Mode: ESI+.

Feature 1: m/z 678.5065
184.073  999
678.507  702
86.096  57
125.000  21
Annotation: C36H73NO8P+; most likely C36H72NO8P as [M+H]+. No structure assigned. Class: Glycerophospholipids.
Peak formulas, by exact mass: 86.096: C5H12N+ | 184.073: C5H15NO4P+ | 678.507: C36H73NO8P+ (precursor)

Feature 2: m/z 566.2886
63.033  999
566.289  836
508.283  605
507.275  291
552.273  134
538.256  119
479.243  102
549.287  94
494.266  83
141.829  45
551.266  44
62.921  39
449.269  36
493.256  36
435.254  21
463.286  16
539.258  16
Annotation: Unassigned.

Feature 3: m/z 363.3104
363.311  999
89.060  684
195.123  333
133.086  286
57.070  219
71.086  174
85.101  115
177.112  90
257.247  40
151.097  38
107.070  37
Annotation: [M+H]+, C20H42O5, CCCCCCCCCCCCOCCOCCOCCOCCO, 3,6,9,12-Tetraoxatetracosan-1-ol [level 2] The spectrum does not place double bonds or branches. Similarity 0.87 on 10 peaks.
Peak formulas, by exact mass: 57.070: C4H9+ | 71.086: C5H11+ | 85.101: C6H13+ | 107.070: C4H11O3+ | 151.097: C6H15O4+ | 195.123: C8H19O5+ | 257.247: C16H33O2+ | 363.311: C20H43O5+ (precursor)

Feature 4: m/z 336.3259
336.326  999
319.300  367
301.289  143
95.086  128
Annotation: Composition C22H42NO+; not identified further.
Peak formulas, by exact mass: 95.086: C7H11+ | 301.289: C22H37+ (H2O + NH3 lost) | 319.300: C22H39O+ (NH3 lost) | 336.326: C22H42NO+ (precursor)

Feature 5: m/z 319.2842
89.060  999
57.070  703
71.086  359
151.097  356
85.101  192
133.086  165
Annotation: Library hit: Triethylene Glycol Monododecyl Ether; C18H38O4; [M+H]+; CCCCCCCCCCCCOCCOCCOCCO. The spectrum does not place double bonds or branches. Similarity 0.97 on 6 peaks.
Peak formulas, by exact mass: 57.070: C4H9+ | 71.086: C5H11+ | 85.101: C6H13+ | 151.097: C6H15O4+

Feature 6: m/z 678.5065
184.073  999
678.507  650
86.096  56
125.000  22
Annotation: C36H73NO8P+; most likely C36H72NO8P as [M+H]+. No structure assigned. Class: Glycerophospholipids.
Peak formulas, by exact mass: 86.096: C5H12N+ | 184.073: C5H15NO4P+ | 678.507: C36H73NO8P+ (precursor)

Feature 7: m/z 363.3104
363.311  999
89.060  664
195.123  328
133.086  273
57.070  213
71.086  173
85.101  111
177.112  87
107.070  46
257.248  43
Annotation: [M+H]+, C20H42O5, C(CCCCC)CCCCCCOCCOCCOCCOCCO, 3,6,9,12-Tetraoxatetracosan-1-ol [level 2] Chain, branch and double-bond positions are not determined. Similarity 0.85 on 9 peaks.
Peak formulas, by exact mass: 57.070: C4H9+ | 71.086: C5H11+ | 85.101: C6H13+ | 107.070: C4H11O3+ | 195.123: C8H19O5+ | 257.248: C16H33O2+ | 363.311: C20H43O5+ (precursor)

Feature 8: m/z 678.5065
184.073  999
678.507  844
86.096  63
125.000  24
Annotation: C36H73NO8P+; most likely C36H72NO8P as [M+H]+. No structure assigned. Class: Glycerophospholipids.
Peak formulas, by exact mass: 86.096: C5H12N+ | 184.073: C5H15NO4P+ | 678.507: C36H73NO8P+ (precursor)

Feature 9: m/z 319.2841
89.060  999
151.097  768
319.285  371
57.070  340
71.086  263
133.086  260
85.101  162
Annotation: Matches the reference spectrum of Triethylene Glycol Monododecyl Ether. Formula C18H38O4, ion [M+H]+, structure CCCCCCCCCCCCOCCOCCOCCO. The spectrum does not place double bonds or branches. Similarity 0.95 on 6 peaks.
Peak formulas, by exact mass: 57.070: C4H9+ | 71.086: C5H11+ | 85.101: C6H13+ | 151.097: C6H15O4+ | 319.285: C18H39O4+ (precursor)

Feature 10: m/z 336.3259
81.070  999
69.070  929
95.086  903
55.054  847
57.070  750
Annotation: Composition C22H42NO+; not identified further.
Peak formulas, by exact mass: 55.054: C4H7+ | 57.070: C4H9+ | 69.070: C5H9+ | 81.070: C6H9+ | 95.086: C7H11+

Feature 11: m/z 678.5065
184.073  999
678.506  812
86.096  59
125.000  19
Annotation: C36H73NO8P+; most likely C36H72NO8P as [M+H]+. No structure assigned. Class: Glycerophospholipids.
Peak formulas, by exact mass: 86.096: C5H12N+ | 184.073: C5H15NO4P+ | 678.506: C36H73NO8P+ (precursor)

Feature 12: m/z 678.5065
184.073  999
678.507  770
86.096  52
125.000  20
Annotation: C36H73NO8P+; most likely C36H72NO8P as [M+H]+. No structure assigned. Class: Glycerophospholipids.
Peak formulas, by exact mass: 86.096: C5H12N+ | 184.073: C5H15NO4P+ | 678.507: C36H73NO8P+ (precursor)

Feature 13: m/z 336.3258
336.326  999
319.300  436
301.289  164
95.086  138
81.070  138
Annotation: Composition C22H42NO+; not identified further.
Peak formulas, by exact mass: 81.070: C6H9+ | 95.086: C7H11+ | 301.289: C22H37+ (H2O + NH3 lost) | 319.300: C22H39O+ (NH3 lost) | 336.326: C22H42NO+ (precursor)

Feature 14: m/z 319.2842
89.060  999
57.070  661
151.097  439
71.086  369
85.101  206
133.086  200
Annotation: C18H38O4, seen as [M+H]+. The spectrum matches Triethylene Glycol Monododecyl Ether, C(CCCCCC)CCCCCOCCOCCOCCO (MSI level 2). Chain isomers are possible. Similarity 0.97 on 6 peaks.
Peak formulas, by exact mass: 57.070: C4H9+ | 71.086: C5H11+ | 85.101: C6H13+ | 151.097: C6H15O4+

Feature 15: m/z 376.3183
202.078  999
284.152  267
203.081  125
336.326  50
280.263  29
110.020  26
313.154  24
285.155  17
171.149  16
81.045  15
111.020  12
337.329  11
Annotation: Unassigned.

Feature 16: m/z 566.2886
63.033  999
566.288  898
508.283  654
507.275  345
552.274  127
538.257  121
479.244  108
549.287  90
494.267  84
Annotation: No annotation.

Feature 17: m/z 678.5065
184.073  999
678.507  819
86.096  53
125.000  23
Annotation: C36H73NO8P+; most likely C36H72NO8P as [M+H]+. No structure assigned. Class: Glycerophospholipids.
Peak formulas, by exact mass: 86.096: C5H12N+ | 184.073: C5H15NO4P+ | 678.507: C36H73NO8P+ (precursor)

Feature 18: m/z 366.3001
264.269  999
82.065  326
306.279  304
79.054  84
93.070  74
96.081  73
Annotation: Composition C22H40NO3+; not identified further.
Peak formulas, by exact mass: 79.054: C6H7+ | 82.065: C5H8N+ | 93.070: C7H9+ | 96.081: C6H10N+ | 264.269: C18H34N+ | 306.279: C20H36NO+ (C2H4O2 lost)

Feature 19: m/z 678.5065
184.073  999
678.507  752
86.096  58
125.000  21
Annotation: C36H73NO8P+; most likely C36H72NO8P as [M+H]+. No structure assigned. Class: Glycerophospholipids.
Peak formulas, by exact mass: 86.096: C5H12N+ | 184.073: C5H15NO4P+ | 678.507: C36H73NO8P+ (precursor)

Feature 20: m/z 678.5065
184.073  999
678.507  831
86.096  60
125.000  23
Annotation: C36H73NO8P+; most likely C36H72NO8P as [M+H]+. No structure assigned. Class: Glycerophospholipids.
Peak formulas, by exact mass: 86.096: C5H12N+ | 184.073: C5H15NO4P+ | 678.507: C36H73NO8P+ (precursor)
